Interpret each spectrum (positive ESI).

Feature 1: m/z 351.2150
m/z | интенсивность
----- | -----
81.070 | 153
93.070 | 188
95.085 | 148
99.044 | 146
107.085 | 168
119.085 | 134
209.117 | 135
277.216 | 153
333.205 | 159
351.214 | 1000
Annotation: Tentative composition C20H31O5+. Retention time: 4.0 min.
Assigned peaks: 351.214 = C20H31O5+ precursor; 333.205 = C20H29O4+ (H2O lost); 277.216 = C18H29O2+ (C2H2O3 lost); 209.117 = C12H17O3+; 119.085 = C9H11+; 107.085 = C8H11+; 99.044 = C5H7O2+; 95.085 = C7H11+; 93.070 = C7H9+; 81.070 = C6H9+

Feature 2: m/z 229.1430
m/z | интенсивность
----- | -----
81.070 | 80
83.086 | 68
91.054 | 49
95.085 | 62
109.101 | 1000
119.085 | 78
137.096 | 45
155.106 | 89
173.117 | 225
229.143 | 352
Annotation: The ion is C12H21O4+. Retention time: 4.0 min.
Assigned peaks: 229.143 = C12H21O4+ precursor; 173.117 = C9H17O3+ (C3H4O lost); 155.106 = C9H15O2+ (C3H6O2 lost); 137.096 = C9H13O+ (C3H8O3 lost); 119.085 = C9H11+; 109.101 = C8H13+; 95.085 = C7H11+; 91.054 = C7H7+; 83.086 = C6H11+; 81.070 = C6H9+

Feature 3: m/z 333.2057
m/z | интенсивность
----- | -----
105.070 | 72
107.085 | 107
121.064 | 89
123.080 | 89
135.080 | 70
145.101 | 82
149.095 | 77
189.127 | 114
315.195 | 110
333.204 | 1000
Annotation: The ion is C20H29O4+. Retention time: 4.0 min.
Assigned peaks: 333.204 = C20H29O4+ precursor; 315.195 = C20H27O3+ (H2O lost); 189.127 = C13H17O+; 149.095 = C10H13O+; 145.101 = C11H13+; 123.080 = C8H11O+; 121.064 = C8H9O+; 107.085 = C8H11+; 105.070 = C8H9+

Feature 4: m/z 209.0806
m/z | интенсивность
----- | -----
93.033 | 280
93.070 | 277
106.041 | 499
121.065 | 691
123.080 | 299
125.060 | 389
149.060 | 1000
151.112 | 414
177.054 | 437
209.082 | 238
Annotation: The ion is C11H13O4+. Retention time: 4.0 min.
Assigned peaks: 209.082 = C11H13O4+ precursor; 177.054 = C10H9O3+ (CH4O lost); 149.060 = C9H9O2+ (C2H4O2 lost); 125.060 = C7H9O2+ (C4H4O2 lost); 123.080 = C8H11O+ (C3H2O3 lost); 121.065 = C8H9O+ (C3H4O3 lost); 106.041 = C7H6O+•; 93.070 = C7H9+; 93.033 = C6H5O+

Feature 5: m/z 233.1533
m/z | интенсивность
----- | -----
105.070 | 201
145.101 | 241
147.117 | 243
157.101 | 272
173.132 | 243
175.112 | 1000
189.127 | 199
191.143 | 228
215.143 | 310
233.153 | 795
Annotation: The ion is C15H21O2+. Retention time: 4.0 min.
Assigned peaks: 233.153 = C15H21O2+ precursor; 215.143 = C15H19O+ (H2O lost); 191.143 = C13H19O+ (C2H2O lost); 189.127 = C13H17O+ (C2H4O lost); 175.112 = C12H15O+ (C3H6O lost); 173.132 = C13H17+ (C2H4O2 lost); 157.101 = C12H13+ (C3H8O2 lost); 147.117 = C11H15+ (C4H6O2 lost); 145.101 = C11H13+ (C4H8O2 lost); 105.070 = C8H9+

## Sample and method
Species named by the depositors: Homo sapiens
Acquired on: Q Exactive
Study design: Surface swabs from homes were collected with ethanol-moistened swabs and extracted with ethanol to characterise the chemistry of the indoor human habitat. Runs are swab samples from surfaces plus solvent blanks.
Extract: ethanol
Setting: house
Material: surface swab
Project: Homechem LCMS data
Repository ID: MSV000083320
